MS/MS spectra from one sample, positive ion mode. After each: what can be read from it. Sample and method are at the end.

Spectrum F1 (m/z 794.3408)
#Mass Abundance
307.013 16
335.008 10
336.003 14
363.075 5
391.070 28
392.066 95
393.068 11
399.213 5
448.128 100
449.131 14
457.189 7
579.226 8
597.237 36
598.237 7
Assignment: Unassigned. tR 5.6 min.

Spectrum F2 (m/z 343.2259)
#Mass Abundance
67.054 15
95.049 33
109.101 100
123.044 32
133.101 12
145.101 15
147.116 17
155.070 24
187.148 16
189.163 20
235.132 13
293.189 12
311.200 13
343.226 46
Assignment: Composition C22H31O3+; not identified further. Likely class: Prenol lipids. tR 5.6 min.
Peak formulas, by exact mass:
- 343.226: precursor
- 311.200: C21H27O2+ (CH4O lost)
- 293.189: C21H25O+ (CH6O2 lost)
- 235.132: C14H19O3+ (C8H12 lost)
- 189.163: C14H21+ (C8H10O3 lost)
- 187.148: C14H19+ (C8H12O3 lost)
- 155.070: C8H11O3+ (C14H20 lost)
- 147.116: C11H15+ (C11H16O3 lost)
- 145.101: C11H13+ (C11H18O3 lost)
- 133.101: C10H13+
- 123.044: C7H7O2+
- 109.101: C8H13+
- 95.049: C6H7O+
- 67.054: C5H7+

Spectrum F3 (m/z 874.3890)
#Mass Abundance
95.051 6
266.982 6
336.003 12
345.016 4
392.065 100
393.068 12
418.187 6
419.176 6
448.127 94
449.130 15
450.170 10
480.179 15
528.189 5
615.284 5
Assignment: Unknown. tR 5.6 min.

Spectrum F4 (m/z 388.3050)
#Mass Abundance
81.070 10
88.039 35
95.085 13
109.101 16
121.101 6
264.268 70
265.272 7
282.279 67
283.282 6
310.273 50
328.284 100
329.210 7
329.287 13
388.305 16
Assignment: Ion C21H42NO5+, likely [M+H]+ of C21H41NO5; structure open. tR 5.7 min.
Peak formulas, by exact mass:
- 388.305: precursor
- 328.284: C19H38NO3+ (C2H4O2 lost)
- 310.273: C19H36NO2+ (C2H6O3 lost)
- 282.279: C18H36NO+ (C3H6O4 lost)
- 264.268: C18H34N+ (C3H8O5 lost)
- 109.101: C8H13+
- 95.085: C7H11+
- 88.039: C3H6NO2+
- 81.070: C6H9+

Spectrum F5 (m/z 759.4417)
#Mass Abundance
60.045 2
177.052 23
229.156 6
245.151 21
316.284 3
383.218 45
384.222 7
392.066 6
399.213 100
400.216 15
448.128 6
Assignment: Not annotated. tR 5.7 min.

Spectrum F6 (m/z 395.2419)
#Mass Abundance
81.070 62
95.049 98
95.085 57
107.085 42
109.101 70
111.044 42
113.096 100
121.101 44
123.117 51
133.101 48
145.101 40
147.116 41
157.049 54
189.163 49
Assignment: Ion C22H35O6+, likely [M+H]+ of C22H34O6; structure open. tR 5.7 min.
Peak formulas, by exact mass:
- 189.163: C14H21+
- 157.049: C7H9O4+
- 147.116: C11H15+
- 145.101: C11H13+
- 133.101: C10H13+
- 123.117: C9H15+
- 113.096: C7H13O+
- 111.044: C6H7O2+
- 109.101: C8H13+
- 107.085: C8H11+
- 95.085: C7H11+
- 95.049: C6H7O+
- 81.070: C6H9+

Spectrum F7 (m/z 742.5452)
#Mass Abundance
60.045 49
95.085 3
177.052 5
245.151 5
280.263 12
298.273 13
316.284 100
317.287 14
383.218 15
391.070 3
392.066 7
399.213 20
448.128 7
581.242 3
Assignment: No confident match or formula. tR 5.7 min.

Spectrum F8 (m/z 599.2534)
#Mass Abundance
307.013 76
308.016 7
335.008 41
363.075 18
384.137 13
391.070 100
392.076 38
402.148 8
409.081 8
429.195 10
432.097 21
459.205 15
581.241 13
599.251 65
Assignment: Ion C28H33F2N8O5+; neutral C28H32F2N8O5, RDBE 16; structure open. tR 5.7 min.
Peak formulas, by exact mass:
- 599.251: precursor
- 581.241: C28H31F2N8O4+ (H2O lost)
- 432.097: C18H14F2N6O5+•
- 391.070: C14H9F2N8O4+

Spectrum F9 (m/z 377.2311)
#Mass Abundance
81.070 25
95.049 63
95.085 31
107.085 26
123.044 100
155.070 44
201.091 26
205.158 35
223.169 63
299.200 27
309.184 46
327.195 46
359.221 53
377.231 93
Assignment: Composition C22H33O5+; not identified further. Likely class: Prenol lipids. tR 5.7 min.
Peak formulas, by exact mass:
- 377.231: precursor
- 359.221: C22H31O4+ (H2O lost)
- 327.195: C21H27O3+ (CH6O2 lost)
- 309.184: C21H25O2+ (CH8O3 lost)
- 299.200: C20H27O2+ (C2H6O3 lost)
- 223.169: C14H23O2+ (C8H10O3 lost)
- 205.158: C14H21O+ (C8H12O4 lost)
- 201.091: C13H13O2+ (C9H20O3 lost)
- 155.070: C8H11O3+
- 123.044: C7H7O2+
- 107.085: C8H11+
- 95.085: C7H11+
- 95.049: C6H7O+
- 81.070: C6H9+

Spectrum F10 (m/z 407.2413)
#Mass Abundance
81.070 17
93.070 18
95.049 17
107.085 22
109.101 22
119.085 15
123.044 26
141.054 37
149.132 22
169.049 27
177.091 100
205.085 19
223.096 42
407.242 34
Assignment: Ion C23H35O6+, likely [M+H]+ of C23H34O6; structure open. tR 5.7 min.
Peak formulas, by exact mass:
- 407.242: precursor
- 223.096: C12H15O4+ (C11H20O2 lost)
- 205.085: C12H13O3+
- 177.091: C11H13O2+
- 169.049: C8H9O4+
- 149.132: C11H17+
- 141.054: C7H9O3+
- 123.044: C7H7O2+
- 119.085: C9H11+
- 109.101: C8H13+
- 107.085: C8H11+
- 95.049: C6H7O+
- 93.070: C7H9+
- 81.070: C6H9+

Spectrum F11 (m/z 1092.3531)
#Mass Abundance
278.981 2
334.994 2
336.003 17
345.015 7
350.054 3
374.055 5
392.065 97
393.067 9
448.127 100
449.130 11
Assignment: Unassigned. tR 5.7 min.

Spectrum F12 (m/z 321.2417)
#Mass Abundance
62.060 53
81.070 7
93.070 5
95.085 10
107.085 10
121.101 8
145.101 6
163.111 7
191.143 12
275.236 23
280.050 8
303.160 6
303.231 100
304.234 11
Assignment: Ion C20H33O3+, likely [M+H]+ of C20H32O3; structure open. tR 5.7 min.
Peak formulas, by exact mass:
- 303.231: C20H31O2+ (H2O lost)
- 275.236: C19H31O+ (CH2O2 lost)
- 191.143: C13H19O+ (C7H14O2 lost)
- 163.111: C11H15O+ (C9H18O2 lost)
- 145.101: C11H13+ (C9H20O3 lost)
- 107.085: C8H11+
- 95.085: C7H11+
- 93.070: C7H9+
- 81.070: C6H9+

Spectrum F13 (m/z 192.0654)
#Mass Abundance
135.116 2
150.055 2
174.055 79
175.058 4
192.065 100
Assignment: Composition C10H10NO3+; not identified further. tR 5.7 min.
Peak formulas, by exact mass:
- 192.065: precursor
- 174.055: C10H8NO2+ (H2O lost)

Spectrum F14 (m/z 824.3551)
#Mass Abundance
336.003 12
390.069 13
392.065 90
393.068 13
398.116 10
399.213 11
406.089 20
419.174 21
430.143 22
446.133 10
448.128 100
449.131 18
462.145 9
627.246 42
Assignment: Unknown. tR 5.7 min.

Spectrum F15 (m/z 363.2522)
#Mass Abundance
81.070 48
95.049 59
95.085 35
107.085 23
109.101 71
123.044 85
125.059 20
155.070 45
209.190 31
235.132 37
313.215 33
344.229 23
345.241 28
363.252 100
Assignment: Composition C22H35O4+; not identified further. Likely class: Prenol lipids. tR 5.7 min.
Peak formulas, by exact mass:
- 363.252: precursor
- 345.241: C22H33O3+ (H2O lost)
- 313.215: C21H29O2+ (CH6O2 lost)
- 235.132: C14H19O3+ (C8H16O lost)
- 209.190: C14H25O+ (C8H10O3 lost)
- 155.070: C8H11O3+
- 125.059: C7H9O2+
- 123.044: C7H7O2+
- 109.101: C8H13+
- 107.085: C8H11+
- 95.085: C7H11+
- 95.049: C6H7O+
- 81.070: C6H9+

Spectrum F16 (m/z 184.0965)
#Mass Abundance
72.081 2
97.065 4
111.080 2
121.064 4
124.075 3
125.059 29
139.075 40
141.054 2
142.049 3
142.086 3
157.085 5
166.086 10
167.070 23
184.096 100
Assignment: Ion C9H14NO3+, likely [M+H]+ of C9H13NO3; structure open. tR 5.8 min.
Peak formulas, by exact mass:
- 184.096: precursor
- 167.070: C9H11O3+ (NH3 lost)
- 166.086: C9H12NO2+ (H2O lost)
- 157.085: C8H13O3+ (HCN lost)
- 142.086: C7H12NO2+ (C2H2O lost)
- 142.049: C6H8NO3+ (C3H6 lost)
- 141.054: C7H9O3+ (C2H5N lost)
- 139.075: C8H11O2+ (CH3NO lost)
- 125.059: C7H9O2+ (C2H5NO lost)
- 124.075: C7H10NO+ (C2H4O2 lost)
- 121.064: C8H9O+ (CH5NO2 lost)
- 111.080: C7H11O+ (C2H3NO2 lost)
- 97.065: C6H9O+ (C3H5NO2 lost)
- 72.081: C4H10N+ (C5H4O3 lost)
Candidates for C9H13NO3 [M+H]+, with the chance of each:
- 0.15 3-Aipta, CC(=O)C1=C(O)C(C(C)C)NC1=O
- 0.85 not listed

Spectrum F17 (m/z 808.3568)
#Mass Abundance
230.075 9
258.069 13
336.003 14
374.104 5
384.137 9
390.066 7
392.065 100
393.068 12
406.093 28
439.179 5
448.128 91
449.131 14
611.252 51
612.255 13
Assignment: No confident match or formula. tR 5.8 min.

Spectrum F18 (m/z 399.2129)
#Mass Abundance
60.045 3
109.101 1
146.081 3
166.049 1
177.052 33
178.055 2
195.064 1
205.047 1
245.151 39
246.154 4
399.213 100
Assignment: Ion C22H32NaO5+, likely [M+Na]+ of C22H32O5; structure open. tR 5.8 min.
Peak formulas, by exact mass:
- 399.213: precursor
- 245.151: C14H22NaO2+ (C8H10O3 lost)
- 177.052: C8H10NaO3+

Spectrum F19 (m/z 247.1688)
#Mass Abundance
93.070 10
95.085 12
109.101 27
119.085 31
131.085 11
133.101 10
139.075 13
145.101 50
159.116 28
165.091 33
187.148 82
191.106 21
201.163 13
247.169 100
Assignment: Composition C16H23O2+; not identified further. tR 5.8 min.
Peak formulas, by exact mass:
- 247.169: precursor
- 201.163: C15H21+ (CH2O2 lost)
- 191.106: C12H15O2+ (C4H8 lost)
- 187.148: C14H19+ (C2H4O2 lost)
- 165.091: C10H13O2+ (C6H10 lost)
- 159.116: C12H15+ (C4H8O2 lost)
- 145.101: C11H13+ (C5H10O2 lost)
- 139.075: C8H11O2+ (C8H12 lost)
- 133.101: C10H13+ (C6H10O2 lost)
- 131.085: C10H11+ (C6H12O2 lost)
- 119.085: C9H11+ (C7H12O2 lost)
- 109.101: C8H13+ (C8H10O2 lost)
- 95.085: C7H11+ (C9H12O2 lost)
- 93.070: C7H9+ (C9H14O2 lost)

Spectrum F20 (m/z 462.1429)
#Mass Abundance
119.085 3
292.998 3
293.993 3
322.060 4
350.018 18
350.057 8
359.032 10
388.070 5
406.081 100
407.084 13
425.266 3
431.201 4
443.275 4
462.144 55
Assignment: Unassigned. tR 5.8 min.

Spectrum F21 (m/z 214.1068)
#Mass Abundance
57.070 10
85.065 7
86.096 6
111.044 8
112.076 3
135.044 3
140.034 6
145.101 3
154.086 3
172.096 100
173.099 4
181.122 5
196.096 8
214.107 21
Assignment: Composition C10H16NO4+; not identified further. tR 5.8 min.
Peak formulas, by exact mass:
- 214.107: precursor
- 196.096: C10H14NO3+ (H2O lost)
- 172.096: C8H14NO3+ (C2H2O lost)
- 140.034: C6H6NO3+ (C4H10O lost)
- 111.044: C6H7O2+ (C4H9NO2 lost)
- 86.096: C5H12N+ (C5H4O4 lost)
- 85.065: C5H9O+ (C5H7NO3 lost)
- 57.070: C4H9+ (C6H7NO4 lost)

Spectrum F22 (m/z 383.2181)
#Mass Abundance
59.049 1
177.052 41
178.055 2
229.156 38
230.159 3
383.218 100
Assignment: Ion C22H32NaO4+, likely [M+Na]+ of C22H32O4; structure open. Likely class: Prenol lipids. tR 5.8 min.
Peak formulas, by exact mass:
- 383.218: precursor
- 229.156: C14H22NaO+ (C8H10O3 lost)
- 177.052: C8H10NaO3+

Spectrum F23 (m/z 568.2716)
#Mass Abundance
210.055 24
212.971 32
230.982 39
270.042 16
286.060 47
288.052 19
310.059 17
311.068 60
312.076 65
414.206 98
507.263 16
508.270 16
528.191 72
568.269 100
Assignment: Unassigned. tR 5.9 min.

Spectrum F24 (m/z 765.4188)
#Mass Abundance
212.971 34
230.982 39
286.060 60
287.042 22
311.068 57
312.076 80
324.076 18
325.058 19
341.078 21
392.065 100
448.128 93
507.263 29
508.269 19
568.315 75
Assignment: Unassigned. tR 5.9 min.

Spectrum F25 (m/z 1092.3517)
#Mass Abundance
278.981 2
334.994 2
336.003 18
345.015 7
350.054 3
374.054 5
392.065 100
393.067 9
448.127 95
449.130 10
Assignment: Not annotated. tR 5.9 min.

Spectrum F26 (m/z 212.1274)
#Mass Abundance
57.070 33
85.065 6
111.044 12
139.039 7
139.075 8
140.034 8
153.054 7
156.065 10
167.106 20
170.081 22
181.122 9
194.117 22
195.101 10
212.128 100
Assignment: Composition C11H18NO3+; not identified further. tR 5.9 min.
Peak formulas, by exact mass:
- 212.128: precursor
- 195.101: C11H15O3+ (NH3 lost)
- 194.117: C11H16NO2+ (H2O lost)
- 170.081: C8H12NO3+ (C3H6 lost)
- 167.106: C10H15O2+ (CH3NO lost)
- 156.065: C7H10NO3+ (C4H8 lost)
- 153.054: C8H9O3+ (C3H9N lost)
- 140.034: C6H6NO3+ (C5H12 lost)
- 139.075: C8H11O2+ (C3H7NO lost)
- 139.039: C7H7O3+ (C4H11N lost)
- 111.044: C6H7O2+ (C5H11NO lost)
- 85.065: C5H9O+ (C6H9NO2 lost)
- 57.070: C4H9+ (C7H9NO3 lost)

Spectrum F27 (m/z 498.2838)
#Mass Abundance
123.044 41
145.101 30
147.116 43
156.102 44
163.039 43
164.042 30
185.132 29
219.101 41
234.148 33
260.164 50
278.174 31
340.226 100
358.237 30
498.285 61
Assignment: Composition C29H40NO6+; not identified further. tR 5.9 min.
Peak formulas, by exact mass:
- 498.285: precursor
- 358.237: C22H32NO3+ (C7H8O3 lost)
- 340.226: C22H30NO2+ (C7H10O4 lost)
- 278.174: C16H24NO3+
- 260.164: C16H22NO2+
- 234.148: C14H20NO2+
- 219.101: C13H15O3+
- 185.132: C14H17+
- 163.039: C9H7O3+
- 156.102: C8H14NO2+
- 147.116: C11H15+
- 145.101: C11H13+
- 123.044: C7H7O2+

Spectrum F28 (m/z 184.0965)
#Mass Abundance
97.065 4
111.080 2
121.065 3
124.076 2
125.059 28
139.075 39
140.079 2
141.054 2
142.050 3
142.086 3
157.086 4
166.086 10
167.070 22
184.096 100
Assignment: Ion C9H14NO3+, likely [M+H]+ of C9H13NO3; structure open. tR 5.9 min.
Peak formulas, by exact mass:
- 184.096: precursor
- 167.070: C9H11O3+ (NH3 lost)
- 166.086: C9H12NO2+ (H2O lost)
- 157.086: C8H13O3+ (HCN lost)
- 142.086: C7H12NO2+ (C2H2O lost)
- 142.050: C6H8NO3+ (C3H6 lost)
- 141.054: C7H9O3+ (C2H5N lost)
- 139.075: C8H11O2+ (CH3NO lost)
- 125.059: C7H9O2+ (C2H5NO lost)
- 124.076: C7H10NO+ (C2H4O2 lost)
- 121.065: C8H9O+ (CH5NO2 lost)
- 111.080: C7H11O+ (C2H3NO2 lost)
- 97.065: C6H9O+ (C3H5NO2 lost)
Candidates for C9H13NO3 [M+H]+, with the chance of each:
- 0.15 3-Aipta, CC(=O)C1=C(O)C(C(C)C)NC1=O
- 0.85 not listed

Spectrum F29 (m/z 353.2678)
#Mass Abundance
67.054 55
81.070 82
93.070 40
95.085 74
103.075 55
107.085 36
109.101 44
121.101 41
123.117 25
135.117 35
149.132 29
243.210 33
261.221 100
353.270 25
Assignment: [M+H]+ of MG 18:3, C21H36O4. tR 5.9 min.
Peak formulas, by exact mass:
- 353.270: precursor
- 261.221: C18H29O+ (C3H8O3 lost)
- 243.210: C18H27+ (C3H10O4 lost)
- 149.132: C11H17+
- 135.117: C10H15+
- 123.117: C9H15+
- 109.101: C8H13+
- 107.085: C8H11+
- 103.075: C5H11O2+
- 95.085: C7H11+
- 93.070: C7H9+
- 81.070: C6H9+
- 67.054: C5H7+

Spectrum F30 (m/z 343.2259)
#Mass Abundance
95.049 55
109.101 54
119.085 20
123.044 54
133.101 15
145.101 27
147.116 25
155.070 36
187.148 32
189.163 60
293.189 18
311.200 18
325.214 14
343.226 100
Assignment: Composition C22H31O3+; not identified further. tR 6.0 min.
Peak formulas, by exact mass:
- 343.226: precursor
- 311.200: C21H27O2+ (CH4O lost)
- 293.189: C21H25O+ (CH6O2 lost)
- 189.163: C14H21+ (C8H10O3 lost)
- 187.148: C14H19+ (C8H12O3 lost)
- 155.070: C8H11O3+ (C14H20 lost)
- 147.116: C11H15+ (C11H16O3 lost)
- 145.101: C11H13+ (C11H18O3 lost)
- 133.101: C10H13+
- 123.044: C7H7O2+
- 119.085: C9H11+
- 109.101: C8H13+
- 95.049: C6H7O+

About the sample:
Species: Alternaria
Mass spectrometer: Q Exactive
Material: fungal culture extract
Time: 3 weeks
Method: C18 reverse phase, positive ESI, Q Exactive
Extract: ethyl acetate
Study: Chemical and Genetic Fungal Diversity
